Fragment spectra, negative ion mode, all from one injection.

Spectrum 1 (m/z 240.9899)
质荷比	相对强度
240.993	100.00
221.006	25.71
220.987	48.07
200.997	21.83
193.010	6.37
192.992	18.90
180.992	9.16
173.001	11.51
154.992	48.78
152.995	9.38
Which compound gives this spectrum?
Unassigned. Retention time: 6.2 min. Collision energy 40.

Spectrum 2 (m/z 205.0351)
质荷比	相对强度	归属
205.038	30.91
187.027	6.71
158.952	7.06
125.023	100.00	C6H5O3-
120.989	9.78
117.002	10.41
101.023	19.49	C4H5O3-
99.044	13.32	C5H7O2-
87.008	27.29	C3H3O3-
71.049	14.16	C4H7O-
What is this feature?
The ion is C7H9O7-. Class: Carboxylic acids and derivatives. Retention time: 3.5 min. Collision energy 40.

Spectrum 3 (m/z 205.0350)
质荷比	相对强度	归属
205.038	32.69
187.025	7.64
158.950	6.90
125.023	100.00	C6H5O3-
120.991	5.74
117.002	6.18
101.023	17.91	C4H5O3-
99.044	11.96	C5H7O2-
87.008	30.15	C3H3O3-
71.049	14.42	C4H7O-
Identity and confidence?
Neutral formula C7H10O7 ([M-H]-); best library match 2-methylcitrate, SMILES CC(C(=O)O)C(O)(CC(=O)O)C(=O)O. Retention time: 3.6 min. Collision energy 40.

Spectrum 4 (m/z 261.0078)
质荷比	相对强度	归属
261.007	100.00	C9H9O7S- (precursor)
216.962	7.90
216.912	8.98
215.003	7.40
199.009	13.87
181.050	74.51	C9H9O4-
163.039	28.44	C9H7O3-
135.044	22.52	C8H7O2-
119.049	27.54	C8H7O-
93.034	12.93	C6H5O-
Which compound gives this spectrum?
The ion is C9H9O7S-. Retention time: 4.9 min. Collision energy 40.

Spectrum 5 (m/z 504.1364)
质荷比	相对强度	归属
504.135	15.16	C20H26NO14- (precursor)
214.983	13.16
180.066	11.27	C9H10NO3-
180.031	4.53
162.019	25.83
134.024	100.00	C7H4NO2-
108.044	9.17	C6H6NO-
89.023	5.77	C3H5O3-
71.013	4.56	C3H3O2-
59.013	7.32	C2H3O2-
Which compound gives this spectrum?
[M-H]- of C20H27NO14: DIBOA + O-Hex-Hex, O=C1C(OC2OC(CO)C(OC3OC(CO)C(O)C(O)C3O)C(O)C2O)Oc2ccccc2N1O, or an isomer much like it. Class: Benzoxazines. Retention time: 5.0 min. Collision energy 40.
Candidates for C20H27NO14 [M-H]-, with the chance of each: DIBOA + O-Hex-Hex, O=C1C(OC2OC(CO)C(OC3OC(CO)C(O)C(O)C3O)C(O)C2O)Oc2ccccc2N1O, p=0.13; O=C1C(OC2OC(CO)C(O)C(OC3OC(CO)C(O)C(O)C3O)C2O)Oc2ccccc2N1O (in silico), p=0.06; other, p=0.81

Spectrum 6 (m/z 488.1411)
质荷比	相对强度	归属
488.140	75.68	C20H26NO13- (precursor)
300.991	6.54
243.130	3.79
191.241	3.89
164.035	100.00	C8H6NO3-
162.019	15.93
136.040	22.05	C7H6NO2-
118.029	22.89	C7H4NO-
108.044	74.80	C6H6NO-
59.013	4.35	C2H3O2-
Identity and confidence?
C20H26NO13-; most likely C20H27NO13 as [M-H]-. No structure assigned. Retention time: 5.0 min. Collision energy 40.
Candidates for C20H27NO13 [M-H]-, with the chance of each: O=C1Nc2ccccc2OC1OC1OC(CO)C(O)C(OC2OC(CO)C(O)C(O)C2O)C1O (in silico), p=0.07; O=C1Nc2ccccc2OC1OC1OC(CO)C(OC2OC(CO)C(O)C(O)C2O)C(O)C1O (in silico), p=0.06; O=C1Nc2ccccc2OC1OC1OC(COC2OC(CO)C(O)C(O)C2O)C(O)C(O)C1O (in silico), p=0.03; other, p=0.84

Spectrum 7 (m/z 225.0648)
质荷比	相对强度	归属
225.064	100.00	C11H10N2NaO2- (precursor)
215.275	7.84
207.027	4.32
204.994	4.64
195.066	4.16
161.047	5.18	C9H7NO2-•
161.003	4.57
157.076	6.19	C10H9N2-
130.065	39.14	C9H8N-
129.057	4.14	C9H7N-•
Best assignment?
The ion is C11H10N2NaO2-. Class: Indoles and derivatives. This ion alone may not settle the call. Retention time: 5.2 min. Collision energy 40.

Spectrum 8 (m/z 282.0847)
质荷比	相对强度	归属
282.085	43.80	C10H12N5O5- (precursor)
216.819	10.33
150.041	100.00	C5H4N5O- from *n1cnc2c(O)nc(=N)[nH]c21
150.021	2.04
150.005	1.48
133.014	27.20
126.031	2.17	C4H4N3O2-
108.020	5.26	C4H2N3O-
107.036	1.60	C4H3N4-
93.076	1.36
Identity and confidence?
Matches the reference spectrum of Guanosine. Formula C10H13N5O5, ion [M-H]-, structure N=c1nc(O)c2ncn(C3OC(CO)C(O)C3O)c2[nH]1. Retention time: 3.7 min. Collision energy 40.

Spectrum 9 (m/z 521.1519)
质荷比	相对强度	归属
300.993	23.23
217.088	44.04
217.061	33.76
197.045	100.00	C9H9O5-
182.024	28.32
179.057	14.72
101.024	17.61	C4H5O3-
89.024	21.61	C3H5O3-
71.013	15.14	C3H3O2-
59.013	26.88	C2H3O2-
What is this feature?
The ion is C21H29O15-. Retention time: 4.9 min. Collision energy 40.

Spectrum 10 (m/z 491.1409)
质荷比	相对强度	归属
491.145	22.81
301.002	19.13	C7H9O13-
217.045	89.11
179.056	14.14	C6H11O6-
167.034	100.00	C8H7O4-
123.045	29.59
113.024	13.76	C5H5O3-
89.024	21.47	C3H5O3-
71.013	18.57	C3H3O2-
59.013	24.61	C2H3O2-
Which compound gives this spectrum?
The ion is C20H27O14-. Retention time: 4.9 min. Collision energy 40.

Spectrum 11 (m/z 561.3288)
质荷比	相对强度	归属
561.324	21.69	C28H49O11- (precursor)
519.317	35.40
501.307	90.87
216.955	17.46
216.929	18.82
113.024	16.08	C5H5O3-
101.024	19.86	C4H5O3-
85.029	13.40	C4H5O2-
71.013	27.95	C3H3O2-
59.013	100.00	C2H3O2-
What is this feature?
The ion is C28H49O11-. This ion alone may not settle the call. Retention time: 5.8 min. Collision energy 40.

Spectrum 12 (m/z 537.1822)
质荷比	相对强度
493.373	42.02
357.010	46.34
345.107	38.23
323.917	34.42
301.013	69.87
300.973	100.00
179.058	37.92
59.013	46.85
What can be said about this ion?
Not annotated. Retention time: 4.7 min. Collision energy 40.

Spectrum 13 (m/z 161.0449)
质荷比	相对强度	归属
161.045	100.00	C6H9O5- (precursor)
143.034	49.07	C6H7O4-
132.980	9.43
117.055	22.90	C5H9O3-
115.039	13.21	C5H7O3-
99.044	18.97	C5H7O2-
85.028	12.42	C4H5O2-
73.028	13.77	C3H5O2-
71.049	14.84	C4H7O-
59.013	17.31	C2H3O2-
Annotation?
The ion is C6H9O5-. Retention time: 3.7 min. Collision energy 40.

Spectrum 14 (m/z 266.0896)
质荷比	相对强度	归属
266.090	89.11	C10H12N5O4- (precursor)
219.848	9.35
176.057	10.86	C7H6N5O-
150.041	100.00	C5H4N5O- from *n1cnc2c(O)nc(=N)[nH]c21
133.015	23.61
126.031	2.51	C4H4N3O2-
108.020	6.72	C4H2N3O-
108.013	2.37
107.036	4.10	C4H3N4-
104.925	2.19
Annotation?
Neutral formula C10H13N5O4 ([M-H]-); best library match 2'-Deoxyguanosine, SMILES [nH]1c(=N)nc(O)c2ncn(C3CC(O)C(CO)O3)c12. Retention time: 4.4 min. Collision energy 40.

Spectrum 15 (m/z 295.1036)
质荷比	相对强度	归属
295.103	100.00	C11H19O9- (precursor)
164.927	13.21
158.980	21.62
130.984	12.23
119.035	9.59	C4H7O4-
113.024	14.16	C5H5O3-
101.024	13.53	C4H5O3-
89.024	21.17	C3H5O3-
71.013	14.70	C3H3O2-
59.013	27.22	C2H3O2-
Annotation?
The ion is C11H19O9-. Retention time: 4.4 min. Collision energy 40.

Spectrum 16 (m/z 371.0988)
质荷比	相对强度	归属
371.097	100.00	C16H19O10- (precursor)
300.982	9.03
249.061	19.06
121.028	66.85	C7H5O2-
113.023	22.20	C5H5O3-
99.009	6.95	C4H3O3-
85.028	11.62	C4H5O2-
75.008	9.39	C2H3O3-
71.013	12.00	C3H3O2-
59.013	13.90	C2H3O2-
Identity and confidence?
The ion is C16H19O10-. Class: Organooxygen compounds. Retention time: 5.4 min. Collision energy 40.

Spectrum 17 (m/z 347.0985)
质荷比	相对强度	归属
301.097	59.23
300.980	71.09
138.032	100.00	C7H6O3-•
123.009	65.82
Best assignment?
The ion is C14H19O10-. Retention time: 4.5 min. Collision energy 40.

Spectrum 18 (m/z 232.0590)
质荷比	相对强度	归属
232.062	7.32
214.988	7.60
214.962	4.43
187.941	5.50
164.071	100.00	C9H10NO2-
147.044	34.40	C9H7O2- from *C(Cc1ccccc1)C(=O)O
128.036	3.68
115.921	3.54
99.924	4.42
72.008	6.41	C2H2NO2-
What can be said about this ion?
C9H11NO2, seen as [M-H+HCOONa]-; assigned to Phenylalanine, NC(Cc1ccccc1)C(=O)O. Class: Carboxylic acids and derivatives. This ion alone may not settle the call. Retention time: 4.9 min. Collision energy 40.

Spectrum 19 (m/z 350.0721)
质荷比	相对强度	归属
282.084	77.78
159.182	10.17
150.042	100.00	C5H4N5O-
133.016	16.91
Identity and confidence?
The ion is C11H13N5NaO7-. This ion alone may not settle the call. Retention time: 3.8 min. Collision energy 40.

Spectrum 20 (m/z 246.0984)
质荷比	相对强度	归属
246.099	31.37	C10H16NO6- (precursor)
228.087	65.62
210.077	79.69
184.098	13.33	C9H14NO3-
166.087	15.42	C9H12NO2-
140.107	29.20	C8H14NO-
130.086	100.00	C6H12NO2-
109.016	49.27	C5H3NO2-•
96.009	6.40	C4H2NO2-
72.992	13.96	C2HO3-
Identity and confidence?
The ion is C10H16NO6-. Class: Carboxylic acids and derivatives. Retention time: 5.4 min. Collision energy 40.

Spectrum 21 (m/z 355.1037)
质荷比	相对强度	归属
300.981	12.12
214.004	39.23
213.978	11.14
193.050	100.00	C10H9O4-
149.059	14.54	C9H9O2-
135.032	12.57
112.986	11.90
105.070	14.76	C8H9-
105.038	8.80
59.013	6.07	C2H3O2-
What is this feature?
The ion is C16H19O9-. Retention time: 5.0 min. Collision energy 40.

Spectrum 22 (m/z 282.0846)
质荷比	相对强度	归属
282.084	47.24	C10H12N5O5- (precursor)
150.041	100.00	C5H4N5O- from *n1cnc2c(O)nc(=N)[nH]c21
133.015	24.38
126.030	3.14	C4H4N3O2-
108.019	5.37	C4H2N3O-
107.035	3.32
What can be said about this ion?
Guanosine, C10H13N5O5, [M-H]-, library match (level 2). SMILES N=c1nc(O)c2ncn(C3OC(CO)C(O)C3O)c2[nH]1 Regioisomers cannot be ruled out by MS2. Retention time: 3.9 min. Collision energy 40.

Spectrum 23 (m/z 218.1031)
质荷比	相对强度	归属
218.103	68.31	C9H16NO5- (precursor)
174.104	1.66
146.081	65.14	C6H12NO3- from *NC(=O)C(O)C(C)(C)CO
138.027	1.81
129.055	1.51	C6H9O3- from *C(=O)C(O)C(C)(C)CO
116.072	3.05	C5H10NO2-
99.044	5.72	C5H7O2-
88.039	100.00	C3H6NO2-
71.049	14.61	C4H7O- from *C(C)(C)CO
71.013	10.39	C3H3O2-
Identity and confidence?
Neutral formula C9H17NO5 ([M-H]-); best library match pantothenic acid, SMILES CC(C)(CO)C(O)C(=O)NCCC(=O)O. Class: Organooxygen compounds. Retention time: 4.9 min. Collision energy 40.

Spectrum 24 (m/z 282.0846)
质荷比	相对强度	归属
282.085	36.79	C10H12N5O5- (precursor)
270.195	1.46
221.072	4.29
191.969	1.39
150.041	100.00	C5H4N5O- from *n1cnc2c(O)nc(=N)[nH]c21
133.015	24.41
126.031	1.72
108.020	3.30	C4H2N3O-
107.036	2.56	C4H3N4-
58.894	1.39
What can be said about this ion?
[M-H]- of Guanosine (C10H13N5O5); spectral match. OCC1OC(n2cnc3c(O)nc(=N)[nH]c32)C(O)C1O. Belongs to Nucleosides, nucleotides, and analogues > Purine nucleosides. Retention time: 3.5 min. Collision energy 40.

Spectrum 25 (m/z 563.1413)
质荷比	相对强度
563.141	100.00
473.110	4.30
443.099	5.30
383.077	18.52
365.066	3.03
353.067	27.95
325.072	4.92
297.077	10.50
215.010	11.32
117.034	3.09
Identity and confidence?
No annotation. Retention time: 5.4 min. Collision energy 40.

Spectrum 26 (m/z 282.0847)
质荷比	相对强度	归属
282.085	42.75	C10H12N5O5- (precursor)
150.041	100.00	C5H4N5O- from *n1cnc2c(O)nc(=N)[nH]c21
133.015	25.68
126.031	2.79
108.019	6.43	C4H2N3O-
107.036	2.42	C4H3N4-
What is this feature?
C10H13N5O5, seen as [M-H]-. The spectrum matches Guanosine, C1(n2cnc3c(O)nc(=N)[nH]c32)OC(CO)C(O)C1O (MSI level 2). Compound class: Purine nucleosides. Retention time: 4.2 min. Collision energy 40.

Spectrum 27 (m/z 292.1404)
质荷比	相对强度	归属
216.259	22.77
216.243	27.39
184.204	16.08
130.086	100.00	C6H12NO2-
What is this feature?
The ion is C12H22NO7-. Retention time: 3.5 min. Collision energy 40.
Candidates for C12H23NO7 [M-H]-, with the chance of each: CC(C)CC(N)C(=O)OC1C(O)C(O)OC(CO)C1O, p=0.09; CCC(C)C(N)C(=O)OC1C(O)C(O)OC(CO)C1O, p=0.05; CC(C)CC(N)C(=O)OCC1OC(O)C(O)C(O)C1O, p=0.04; other, p=0.82

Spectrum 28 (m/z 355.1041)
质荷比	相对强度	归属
249.064	8.08
215.219	12.03
193.050	100.00	C10H9O4-
149.060	19.84	C9H9O2-
142.979	10.37
135.032	12.79
120.997	13.70
112.985	29.39
105.070	19.01	C8H9-
68.995	12.48
Identity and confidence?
C16H19O9-; most likely C16H20O9 as [M-H]-. No structure assigned. Retention time: 5.0 min. Collision energy 40.

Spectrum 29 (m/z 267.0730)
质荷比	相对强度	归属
267.076	42.19
151.045	16.58
151.027	23.58	C7H5NO3-•
150.042	20.59	C7H6N2O2-•
135.030	100.00	C5H3N4O-
119.967	11.02
98.957	14.77
Which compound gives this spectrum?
The ion is C10H11N4O5-. Retention time: 4.3 min. Collision energy 40.

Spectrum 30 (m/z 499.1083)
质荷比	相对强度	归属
251.053	61.55
213.864	68.75
213.824	56.67
193.053	37.95
183.065	59.29
168.042	100.00	C8H8O4-•
153.018	65.93	C7H5O4-
127.002	61.55
112.984	64.87	C2F3O2-
96.959	83.19
What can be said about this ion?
The ion is C19H22F3O12-. Class: Organooxygen compounds. This ion alone may not settle the call. Retention time: 5.4 min. Collision energy 40.

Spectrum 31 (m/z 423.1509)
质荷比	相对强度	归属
423.148	100.00	C17H27O12- (precursor)
321.119	28.00
300.994	31.84
279.109	53.61
193.053	24.37
113.023	27.76	C5H5O3-
101.023	34.79	C4H5O3-
71.013	25.27	C3H3O2-
59.013	55.91	C2H3O2-
57.034	24.52	C3H5O-
What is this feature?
The ion is C17H27O12-. Retention time: 5.4 min. Collision energy 40.

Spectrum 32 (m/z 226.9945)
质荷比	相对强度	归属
226.998	32.40
207.009	6.59
206.990	11.82
187.003	5.78
178.992	7.82	C4HF6O-
162.998	77.20	C4HF6-
159.005	3.96
142.992	100.00	C4F5-
140.995	4.08
92.995	44.14	C3F3-
What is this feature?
The ion is C5H2F7O2-. Retention time: 5.4 min. Collision energy 40.

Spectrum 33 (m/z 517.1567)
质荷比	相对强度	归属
517.159	41.82
300.993	22.09
193.050	29.91
175.039	100.00	C10H7O3-
160.016	53.56
134.038	15.09
132.022	12.32
101.024	8.61	C4H5O3-
89.024	10.70	C3H5O3-
59.013	8.73	C2H3O2-
Identity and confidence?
The ion is C22H29O14-. Class: Cinnamic acids and derivatives. Retention time: 5.0 min. Collision energy 40.

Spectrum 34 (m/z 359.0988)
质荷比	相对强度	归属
259.012	48.90
257.082	18.26
241.006	20.96
216.938	33.88
197.045	100.00	C9H9O5-
182.022	28.99	C8H6O5-•
138.031	47.34	C7H6O3-•
123.008	28.36
96.959	75.02
59.013	21.66	C2H3O2-
What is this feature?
The ion is C15H19O10-. Retention time: 4.9 min. Collision energy 40.

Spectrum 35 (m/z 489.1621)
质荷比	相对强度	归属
489.161	100.00	C21H29O13- (precursor)
301.001	10.85
223.061	26.32
213.909	11.60
205.050	58.15	C11H9O4-
190.027	50.05	C10H6O4-•
175.003	18.29
164.049	12.52
149.025	11.81
59.013	12.27	C2H3O2-
What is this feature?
The ion is C21H29O13-. Class: Fatty Acyls. Retention time: 5.4 min. Collision energy 40.

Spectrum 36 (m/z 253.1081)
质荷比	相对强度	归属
253.108	94.87	C13H17O5- (precursor)
232.983	32.28
214.845	14.27
209.118	25.49	C12H17O3-
191.107	31.49	C12H15O2-
166.992	12.70
165.091	32.20	C10H13O2-
149.096	100.00	C10H13O-
147.081	20.51	C10H11O-
116.995	17.85
Annotation?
The ion is C13H17O5-. Retention time: 5.5 min. Collision energy 40.

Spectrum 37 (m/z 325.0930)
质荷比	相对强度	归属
265.072	45.72
223.061	23.20
215.228	23.56
205.050	40.97
190.027	38.05	C10H6O4-•
163.040	33.02	C9H7O3-
101.023	30.91	C4H5O3-
89.023	54.78	C3H5O3-
71.013	37.96	C3H3O2-
59.013	100.00	C2H3O2-
Annotation?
The ion is C15H17O8-. This ion alone may not settle the call. Retention time: 5.3 min. Collision energy 40.

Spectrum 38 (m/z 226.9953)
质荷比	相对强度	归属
226.997	53.51
214.090	44.94
208.979	16.31
162.998	100.00	C4HF6-
158.978	18.60
142.992	78.03	C4F5-
130.984	14.03
114.055	96.56
92.995	40.58	C3F3-
82.065	14.03
What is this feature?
The ion is C5H2F7O2-. Retention time: 5.1 min. Collision energy 40.

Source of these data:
Source: Triticum aestivum
Instrument: Thermo Q Exactive HF-X Orbitrap
Extract: 80% methanol
Method: negative polarity, C18
Strain: Zhoumai 22
Material: grain
Sample metadata: sample source: wheat grains; cultivar: ZM22
Study: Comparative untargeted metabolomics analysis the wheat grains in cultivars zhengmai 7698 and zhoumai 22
